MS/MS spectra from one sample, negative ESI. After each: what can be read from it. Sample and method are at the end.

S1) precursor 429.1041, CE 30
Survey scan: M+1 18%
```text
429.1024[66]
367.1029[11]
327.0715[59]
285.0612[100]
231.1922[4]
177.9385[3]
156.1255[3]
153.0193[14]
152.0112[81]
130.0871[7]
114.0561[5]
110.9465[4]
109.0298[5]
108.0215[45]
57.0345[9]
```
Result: Fragment formulas: 367.1029 C17H19O9-, 327.0715 C14H15O9-, 285.0612 C12H13O8-, 153.0193 C7H5O4-. C18H21O12-; most likely C18H22O12 as [M-H]-. No structure assigned. RT = 398 s

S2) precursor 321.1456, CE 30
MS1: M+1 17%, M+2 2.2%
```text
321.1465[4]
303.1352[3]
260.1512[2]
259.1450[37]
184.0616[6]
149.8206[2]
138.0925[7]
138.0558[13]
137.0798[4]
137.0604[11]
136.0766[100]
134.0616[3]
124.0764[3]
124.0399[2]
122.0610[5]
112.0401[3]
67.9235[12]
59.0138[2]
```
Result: Peaks explained: 259.1450 C15H19N2O2-, 136.0766 C8H10NO-. C16H21N2O5-; most likely C16H22N2O5 as [M-H]-. No structure assigned. RT = 412 s

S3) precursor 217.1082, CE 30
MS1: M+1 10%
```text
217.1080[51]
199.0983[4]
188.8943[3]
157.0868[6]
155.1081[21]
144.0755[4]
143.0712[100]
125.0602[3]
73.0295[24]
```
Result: Assigned ions: 199.0983 C10H15O4-, 157.0868 C8H13O3-, 155.1081 C9H15O2-, 143.0712 C7H11O3-, 73.0295 C3H5O2-. Composition C10H17O5-; not identified further. RT = 405 s

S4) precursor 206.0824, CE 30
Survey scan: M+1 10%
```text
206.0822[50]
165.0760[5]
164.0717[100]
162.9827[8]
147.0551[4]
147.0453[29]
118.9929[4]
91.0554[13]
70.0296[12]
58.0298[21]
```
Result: Assigned ions: 164.0717 C9H10NO2-, 147.0453 C9H7O2-, 91.0554 C7H7-, 58.0298 C2H4NO-. Level 2: N-acetylphenylalanine | C11H13NO3 | [M-H]- | c1cccc(CC(NC(C)=O)C(=O)O)c1 A positional isomer or stereoisomer could give the same spectrum. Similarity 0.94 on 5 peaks. RT = 398 s

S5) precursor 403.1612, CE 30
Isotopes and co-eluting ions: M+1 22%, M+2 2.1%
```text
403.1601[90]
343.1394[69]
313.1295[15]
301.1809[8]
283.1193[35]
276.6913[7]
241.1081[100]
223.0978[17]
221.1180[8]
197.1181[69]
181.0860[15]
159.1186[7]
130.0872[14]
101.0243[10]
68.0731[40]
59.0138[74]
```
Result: Fragment formulas: 343.1394 C16H23O8-, 241.1081 C12H17O5-, 197.1181 C11H17O3-, 59.0138 C2H3O2-. Composition C18H27O10-; not identified further. RT = 398 s

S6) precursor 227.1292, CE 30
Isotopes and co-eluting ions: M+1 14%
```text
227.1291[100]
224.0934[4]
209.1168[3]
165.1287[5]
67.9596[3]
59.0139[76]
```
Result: Fragment formulas: 165.1287 C11H17O-, 59.0139 C2H3O2-. C12H19O4-; most likely C12H20O4 as [M-H]-. No structure assigned. RT = 406 s.
Chance of each structure for C12H20O4 [M-H]-: Crocusatin H, CC1=C(C(O)CC(=O)O)C(C)(C)CC(O)C1: 11%; 11-hydroxy-9,10-dihydrojasmonic acid, CC(O)CCCC1C(=O)CCC1CC(=O)O: 9%; 12-hydroxy-9,10-dihydrojasmonic acid, O=C(O)CC1CCC(=O)C1CCCCCO: 6%; not listed: 74%

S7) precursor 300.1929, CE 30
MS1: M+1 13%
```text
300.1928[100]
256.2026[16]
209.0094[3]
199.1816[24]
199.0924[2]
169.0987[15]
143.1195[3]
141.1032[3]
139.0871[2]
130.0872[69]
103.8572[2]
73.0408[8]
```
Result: Composition C14H26N3O4-; not identified further. RT = 396 s

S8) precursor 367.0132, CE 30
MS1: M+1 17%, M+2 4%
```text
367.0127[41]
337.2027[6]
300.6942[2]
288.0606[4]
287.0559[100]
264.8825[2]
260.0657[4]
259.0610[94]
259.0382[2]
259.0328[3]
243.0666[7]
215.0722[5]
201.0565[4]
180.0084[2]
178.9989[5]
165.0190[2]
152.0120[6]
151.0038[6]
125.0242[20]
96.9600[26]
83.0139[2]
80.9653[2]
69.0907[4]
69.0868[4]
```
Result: Assigned ions: 287.0559 C15H11O6-, 259.0610 C14H11O5-. C15H11O9S-; most likely C15H12O9S as [M-H]-. No structure assigned. RT = 406 s

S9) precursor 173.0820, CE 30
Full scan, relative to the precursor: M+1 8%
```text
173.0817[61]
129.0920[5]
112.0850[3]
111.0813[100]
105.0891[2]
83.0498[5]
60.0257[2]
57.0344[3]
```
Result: The precursor loses CO2 (carbon dioxide) to 129.0920. Level 2: Suberic acid | C8H14O4 | [M-H]- | O=C(O)CCCCCCC(=O)O Shorthand FA 8:1;O2. Regioisomers cannot be ruled out by MS2. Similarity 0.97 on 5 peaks. RT = 415 s

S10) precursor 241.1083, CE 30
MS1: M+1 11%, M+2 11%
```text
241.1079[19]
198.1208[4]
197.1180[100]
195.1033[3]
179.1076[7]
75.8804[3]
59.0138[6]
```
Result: Peaks explained: 197.1180 C11H17O3-, 179.1076 C11H15O2-, 59.0138 C2H3O2-. Composition C12H17O5-; not identified further. RT = 400 s

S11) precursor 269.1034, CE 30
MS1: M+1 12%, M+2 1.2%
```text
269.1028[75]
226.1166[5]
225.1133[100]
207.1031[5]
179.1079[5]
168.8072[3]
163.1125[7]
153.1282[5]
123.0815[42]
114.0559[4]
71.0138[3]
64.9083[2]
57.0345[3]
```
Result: Fragments: 225.1133 C12H17O4-, 207.1031 C12H15O3-, 179.1079 C11H15O2-, 163.1125 C11H15O-, 153.1282 C10H17O-, 123.0815 C8H11O-. C13H17O6-; most likely C13H18O6 as [M-H]-. No structure assigned. RT = 410 s

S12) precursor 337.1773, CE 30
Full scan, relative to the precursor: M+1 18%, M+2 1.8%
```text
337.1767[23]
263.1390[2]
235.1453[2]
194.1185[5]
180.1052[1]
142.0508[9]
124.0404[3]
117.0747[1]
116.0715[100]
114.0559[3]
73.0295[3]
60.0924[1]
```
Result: Best ion formula, uncertain: C17H25N2O5-. RT = 411 s

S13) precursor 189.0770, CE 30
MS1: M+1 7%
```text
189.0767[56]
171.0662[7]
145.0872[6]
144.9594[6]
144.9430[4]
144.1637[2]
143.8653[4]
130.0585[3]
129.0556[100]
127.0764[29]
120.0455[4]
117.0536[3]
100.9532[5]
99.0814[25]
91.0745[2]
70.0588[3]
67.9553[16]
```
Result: Fragments: 171.0662 C8H11O4-, 129.0556 C6H9O3-, 127.0764 C7H11O2-, 99.0814 C6H11O-. Composition C8H13O5-; not identified further. RT = 397 s

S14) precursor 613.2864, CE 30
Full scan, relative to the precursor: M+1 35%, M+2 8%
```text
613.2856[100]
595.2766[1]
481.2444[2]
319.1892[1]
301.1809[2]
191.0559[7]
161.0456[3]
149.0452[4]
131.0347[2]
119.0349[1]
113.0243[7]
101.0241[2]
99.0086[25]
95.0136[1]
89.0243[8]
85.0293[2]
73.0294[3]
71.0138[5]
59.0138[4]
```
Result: Fragments: 191.0559 C7H11O6-, 149.0452 C5H9O5-, 113.0243 C5H5O3-, 99.0086 C4H3O3-, 89.0243 C3H5O3-, 71.0138 C3H3O2-. Composition C30H45O13-; not identified further. Likely class: Prenol lipids. RT = 415 s

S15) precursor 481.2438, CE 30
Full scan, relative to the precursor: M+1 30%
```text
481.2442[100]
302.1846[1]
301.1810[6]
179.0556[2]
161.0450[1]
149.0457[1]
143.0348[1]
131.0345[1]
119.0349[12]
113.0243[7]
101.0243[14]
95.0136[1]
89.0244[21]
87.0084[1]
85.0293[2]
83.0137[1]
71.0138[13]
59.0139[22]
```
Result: Fragment formulas: 89.0244 C3H5O3-, 59.0139 C2H3O2-. C25H37O9-; most likely C25H38O9 as [M-H]-. No structure assigned. RT = 397 s.
Chance of each structure for C25H38O9 [M-H]-: 2-Glucopyranosylatractyligenin, C=C1C2CCC3C4(C)CC(OC5OC(CO)C(O)C(O)C5O)CC(C(=O)O)C4CCC3(C2)C1O: 11%; Fraxinuacidoside, CC1=CC(C2=C(C)CCC(OC3OC(CO)C(O)C(O)C3O)C2(C)C)C(C=C(C)C(=O)O)OC1: 11%; not listed: 78%

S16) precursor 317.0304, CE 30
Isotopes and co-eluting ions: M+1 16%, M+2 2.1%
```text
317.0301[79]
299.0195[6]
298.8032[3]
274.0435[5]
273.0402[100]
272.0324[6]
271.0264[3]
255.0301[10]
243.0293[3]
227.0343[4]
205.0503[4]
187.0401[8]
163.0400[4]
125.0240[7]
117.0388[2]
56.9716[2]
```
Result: Main product ions: 273.0402 C14H9O6-, 187.0401 C11H7O3-. Composition C15H9O8-; not identified further. RT = 412 s

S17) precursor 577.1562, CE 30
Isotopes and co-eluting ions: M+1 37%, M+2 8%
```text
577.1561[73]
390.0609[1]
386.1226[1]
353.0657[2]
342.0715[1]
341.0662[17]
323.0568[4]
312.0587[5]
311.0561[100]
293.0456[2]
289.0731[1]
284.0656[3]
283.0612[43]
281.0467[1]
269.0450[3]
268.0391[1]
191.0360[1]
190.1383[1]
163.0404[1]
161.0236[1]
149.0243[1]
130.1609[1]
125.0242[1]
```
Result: Fragment formulas: 341.0662 C18H13O7-, 311.0561 C17H11O6-, 283.0612 C16H11O5-. C27H29O14-; most likely C27H30O14 as [M-H]-. No structure assigned. RT = 408 s

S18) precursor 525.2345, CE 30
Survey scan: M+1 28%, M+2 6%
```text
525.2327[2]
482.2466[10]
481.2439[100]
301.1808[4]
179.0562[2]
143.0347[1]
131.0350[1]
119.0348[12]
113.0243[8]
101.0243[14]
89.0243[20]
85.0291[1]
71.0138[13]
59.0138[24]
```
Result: Fragment formulas: 481.2439 C25H37O9-, 101.0243 C4H5O3-, 89.0243 C3H5O3-, 59.0138 C2H3O2-. C26H37O11-; most likely C26H38O11 as [M-H]-. No structure assigned. RT = 396 s.
Chance of each structure for C26H38O11 [M-H]-: C=C1C2CCC3C4(C)CC(OC5OC(CO)C(O)C(O)C5O)CC(C(=O)O)(C(=O)O)C4CCC3(C2)C1O: 17%; not listed: 83%

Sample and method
Acquired on: Thermo Scientific Q Exactive Plus
